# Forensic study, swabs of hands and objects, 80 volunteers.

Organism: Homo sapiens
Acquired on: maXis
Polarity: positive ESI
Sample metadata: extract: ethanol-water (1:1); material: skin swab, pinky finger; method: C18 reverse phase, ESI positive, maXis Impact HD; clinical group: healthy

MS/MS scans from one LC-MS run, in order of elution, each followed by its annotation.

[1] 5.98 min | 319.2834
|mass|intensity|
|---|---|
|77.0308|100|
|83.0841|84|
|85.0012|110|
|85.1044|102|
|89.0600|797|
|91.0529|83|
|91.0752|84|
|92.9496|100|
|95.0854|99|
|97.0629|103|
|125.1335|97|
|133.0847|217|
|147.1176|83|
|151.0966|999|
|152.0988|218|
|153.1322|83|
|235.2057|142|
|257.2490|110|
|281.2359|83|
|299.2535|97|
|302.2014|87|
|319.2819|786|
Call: Ion formula C18H39O4+; adduct and structure open.
Peaks: 83.0841 C6H11+; 91.0529 C7H7+; 91.0752 C4H11O2+; 95.0854 C7H11+; 151.0966 C6H15O4+ loss of C12H24; 235.2057 C16H27O+ loss of C2H12O3; 319.2819 precursor
Possible structures for C18H38O4 [M+H]+ (probability): 0.18 Triethylene Glycol Monododecyl Ether, CCCCCCCCCCCCOCCOCCOCCO; 0.04 2-[2-[2-(4-methylundecoxy)ethoxy]ethoxy]ethanol, CCCCCCCC(C)CCCOCCOCCOCCO; 0.78 something else

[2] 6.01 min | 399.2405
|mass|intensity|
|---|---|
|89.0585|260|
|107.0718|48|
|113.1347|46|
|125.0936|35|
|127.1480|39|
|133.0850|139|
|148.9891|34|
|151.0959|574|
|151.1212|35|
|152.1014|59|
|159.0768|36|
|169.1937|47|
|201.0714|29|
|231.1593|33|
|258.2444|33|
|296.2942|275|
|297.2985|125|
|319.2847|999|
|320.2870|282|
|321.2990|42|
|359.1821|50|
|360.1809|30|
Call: C18H39O7S+; most likely C18H38O7S as [M+H]+. No structure assigned. Likely class: Organic sulfuric acids and derivatives.
Peaks: 89.0585 C4H9O2+; 133.0850 C6H13O3+; 151.0959 C6H15O4+; 169.1937 C12H25+; 319.2847 C18H39O4+ loss of SO3
Possible structures for C18H38O7S [M+H]+ (probability): 0.50 2-[2-(2-dodecoxyethoxy)ethoxy]ethyl hydrogen sulfate, CCCCCCCCCCCCOCCOCCOCCOS(=O)(=O)O; 0.50 something else

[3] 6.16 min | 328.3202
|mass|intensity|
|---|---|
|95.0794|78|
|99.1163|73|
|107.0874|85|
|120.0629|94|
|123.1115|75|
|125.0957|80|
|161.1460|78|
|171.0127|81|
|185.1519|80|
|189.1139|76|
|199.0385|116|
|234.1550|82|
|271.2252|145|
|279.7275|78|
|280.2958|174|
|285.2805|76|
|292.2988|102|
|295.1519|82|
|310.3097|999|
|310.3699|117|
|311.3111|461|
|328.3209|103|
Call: Ion formula C20H42NO2+; adduct and structure open.
Peaks: 99.1163 C7H15+; 125.0957 C8H13O+; 185.1519 C11H21O2+ loss of C9H21N; 292.2988 C20H38N+ loss of 2 H2O; 310.3097 C20H40NO+ loss of H2O; 328.3209 precursor
Possible structures for C20H41NO2 [M+H]+ (probability): 0.14 N,N-Dimethylsphingosine, CCCCCCCCCCCCCC=CC(O)C(CO)N(C)C; 0.04 2-(methylamino)nonadec-4-ene-1,3-diol, CCCCCCCCCCCCCCC=CC(O)C(CO)NC; 0.82 something else

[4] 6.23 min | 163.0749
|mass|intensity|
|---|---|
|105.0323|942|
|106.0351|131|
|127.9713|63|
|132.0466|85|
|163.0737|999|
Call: Ion formula C10H11O2+; adduct and structure open. May be an in-source fragment.
Peaks: 105.0323 C7H5O+ loss of C3H6O; 163.0737 precursor

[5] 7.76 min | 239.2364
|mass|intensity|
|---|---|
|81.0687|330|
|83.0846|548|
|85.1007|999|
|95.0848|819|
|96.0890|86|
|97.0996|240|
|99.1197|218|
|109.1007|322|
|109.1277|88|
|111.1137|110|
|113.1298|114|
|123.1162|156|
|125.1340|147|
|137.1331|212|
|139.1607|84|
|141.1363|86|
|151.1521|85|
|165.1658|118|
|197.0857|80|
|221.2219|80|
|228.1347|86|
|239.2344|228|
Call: Ion formula C16H31O+; adduct and structure open. Likely class: Fatty Acyls.
Peaks: 81.0687 C6H9+ loss of C10H22O; 83.0846 C6H11+ loss of C10H20O; 85.1007 C6H13+ loss of C10H18O; 95.0848 C7H11+ loss of C9H20O; 109.1007 C8H13+ loss of C8H18O; 123.1162 C9H15+ loss of C7H16O; 137.1331 C10H17+ loss of C6H14O; 239.2344 precursor
